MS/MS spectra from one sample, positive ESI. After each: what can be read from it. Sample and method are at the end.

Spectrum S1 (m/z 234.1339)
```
55.0544 (8) C4H7+
83.0490 (11) C5H7O+
89.0597 (6) C4H9O2+
101.0597 (7) C5H9O2+
111.0441 (36) C6H7O2+
127.0756 (3)
129.0544 (8) C6H9O3+
155.0703 (39) C8H11O3+ (loss of C2H9NO2)
173.0808 (42) C8H13O4+ (loss of C2H7NO)
199.0967 (3)
217.1071 (100) C10H17O5+ (loss of NH3)
```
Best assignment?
Composition C10H20NO5+; not identified further. (p = 1.00). Retention 4.3 min.

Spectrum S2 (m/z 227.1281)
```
55.0181 (28) C3H3O+
67.0544 (7) C5H7+
79.0543 (14) C6H7+
81.0699 (18) C6H9+
93.0700 (5) C7H9+
95.0490 (7) C6H7O+
95.0855 (39) C7H11+
97.0648 (11) C6H9O+
100.9669 (7)
105.0700 (22) C8H9+
113.0597 (69) C6H9O2+
117.9801 (7)
123.0805 (100) C8H11O+
125.0595 (7) C7H9O2+
132.9576 (5)
151.0755 (62) C9H11O2+ (loss of C3H8O2)
162.9670 (21)
169.0861 (28) C9H13O3+ (loss of C3H6O)
187.0960 (9) C9H15O4+ (loss of C3H4)
191.1065 (6) C12H15O2+ (loss of 2 H2O)
209.1173 (8) C12H17O3+ (loss of H2O)
227.1276 (61) C12H19O4+ precursor
```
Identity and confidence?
Composition C12H19O4+; not identified further. (p = 1.00). Retention 4.4 min.

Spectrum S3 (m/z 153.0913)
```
55.0181 (3) C3H3O+ (loss of C6H10O)
67.0542 (1) C5H7+ (loss of C4H6O2)
79.0542 (8) C6H7+ (loss of C3H6O2)
83.0489 (2) C5H7O+ (loss of C4H6O)
88.0042 (2)
89.0019 (10)
91.0542 (2) C7H7+ (loss of C2H6O2)
93.0699 (8) C7H9+ (loss of C2H4O2)
95.0491 (2) C6H7O+ (loss of C3H6O)
97.0096 (2)
97.0648 (2) C6H9O+ (loss of C3H4O)
98.0072 (15)
101.0109 (2)
107.0125 (1)
107.0857 (5) C8H11+ (loss of CH2O2)
111.0804 (2) C7H11O+ (loss of C2H2O)
117.9596 (3)
125.0598 (20) C7H9O2+ (loss of C2H4)
125.0959 (3) C8H13O+ (loss of CO)
135.9702 (2)
143.0702 (5)
153.0911 (100) C9H13O2+ precursor
```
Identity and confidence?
Composition C9H13O2+; not identified further. (p = 0.92). Retention 4.4 min.

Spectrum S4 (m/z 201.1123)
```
55.9347 (7)
69.0699 (44) C5H9+
72.9372 (7)
74.9527 (9)
87.0441 (100) C4H7O2+
90.9477 (32)
108.9583 (9)
113.9638 (11)
115.0391 (51) C5H7O3+ (loss of C5H10O)
118.9428 (11)
118.9675 (11)
131.9741 (9)
133.0497 (6) C5H9O4+ (loss of C5H8)
136.9534 (27)
137.0964 (8) C9H13O+ (loss of CH2O2 + H2O)
154.9646 (5)
155.9749 (6)
159.9694 (10)
177.9562 (16)
177.9811 (10)
195.9666 (15)
201.1125 (30) C10H17O4+ precursor
```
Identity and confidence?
Composition C10H17O4+; not identified further. (p = 0.99). Retention 4.4 min.
Structure candidates for C10H16O4 [M+H]+, most likely first: 0.15 1,7-dioxacyclododecane-2,6-dione, O=C1CCCC(=O)OCCCCCO1; 0.85 something else

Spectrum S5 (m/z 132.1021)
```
69.0699 (4)
72.0444 (5) C3H6NO+ (loss of C3H8O)
86.0964 (100) C5H12N+ (loss of CH2O2)
88.0042 (18)
89.0019 (10)
97.0096 (21)
98.0073 (12)
106.0148 (2)
115.9641 (5)
116.9719 (3)
117.9595 (2)
132.1019 (2) C6H14NO2+ precursor
```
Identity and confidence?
Likely formula C6H13NO2 ([M+H]+, ion C6H14NO2+). Likely class: Carboxylic acids and derivatives. (p = 1.00). Retention 4.4 min.
Structure candidates for C6H13NO2 [M+H]+, most likely first: 0.13 Leucine, CC(C)CC(N)C(=O)O; 0.06 Isoleucine, CCC(C)C(N)C(=O)O; 0.04 Norleucine, CCCCC(N)C(=O)O; 0.77 something else

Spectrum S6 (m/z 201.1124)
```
55.0181 (7) C3H3O+
67.0543 (19) C5H7+
72.9372 (5)
90.9477 (22)
93.0699 (28) C7H9+
95.0855 (42) C7H11+
101.0233 (15) C4H5O3+
108.9582 (5)
109.1012 (25) C8H13+ (loss of C2H4O4)
113.9636 (7)
118.9428 (6)
118.9674 (8)
119.0856 (100) C9H11+ (loss of CH6O4)
136.9534 (17)
137.0962 (96) C9H13O+ (loss of CH2O2 + H2O)
147.0806 (11) C10H11O+ (loss of 3 H2O)
155.1062 (6) C9H15O2+ (loss of CH2O2)
165.0911 (12) C10H13O2+ (loss of 2 H2O)
177.9562 (9)
177.9809 (7)
195.9668 (9)
201.1122 (59) C10H17O4+ precursor
```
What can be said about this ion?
Composition C10H17O4+; not identified further. (p = 1.00). Retention 4.4 min.

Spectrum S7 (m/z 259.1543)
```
67.0543 (4) C5H7+
69.0699 (17) C5H9+
79.0543 (6) C6H7+
81.0698 (36) C6H9+
83.0491 (6) C5H7O+
85.0282 (5) C4H5O2+
86.0601 (3)
91.0541 (4)
91.0632 (4)
93.0699 (6) C7H9+
109.0649 (57) C7H9O+
111.0442 (25) C6H7O2+
119.0492 (4) C8H7O+
127.0755 (19) C7H11O2+
137.0598 (78) C8H9O2+
155.0704 (24) C8H11O3+
173.0809 (100) C8H13O4+ (loss of C5H10O)
203.1287 (4)
207.8752 (8)
225.8864 (10)
241.1436 (20) C13H21O4+ (loss of H2O)
259.1534 (11) C13H23O5+ precursor
```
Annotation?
Composition C13H23O5+; not identified further. (p = 0.99). Retention 4.4 min.

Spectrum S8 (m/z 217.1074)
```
55.0545 (32) C4H7+
59.0492 (3)
67.0543 (2)
83.0491 (46) C5H7O+
85.0647 (3)
87.0440 (3)
89.0233 (4) C3H5O3+
89.0597 (17) C4H9O2+
99.0440 (3)
101.0597 (25) C5H9O2+
111.0441 (81) C6H7O2+
113.0597 (8) C6H9O2+
127.0753 (10) C7H11O2+ (loss of C3H6O3)
129.0547 (22) C6H9O3+ (loss of C4H8O2)
155.0703 (100) C8H11O3+ (loss of C2H6O2)
173.0809 (88) C8H13O4+ (loss of C2H4O)
199.0965 (9) C10H15O4+ (loss of H2O)
217.1070 (90) C10H17O5+ precursor
```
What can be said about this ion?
Composition C10H17O5+; not identified further. (p = 0.99). Retention 4.4 min.

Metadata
Source: Mus musculus
Instrument: Q Exactive
Preparation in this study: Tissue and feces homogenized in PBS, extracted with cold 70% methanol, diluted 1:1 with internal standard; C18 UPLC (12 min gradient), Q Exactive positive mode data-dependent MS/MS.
Extract: 70% methanol
Material: blood serum
Study: BAAT knockout mouse metabolome
MassIVE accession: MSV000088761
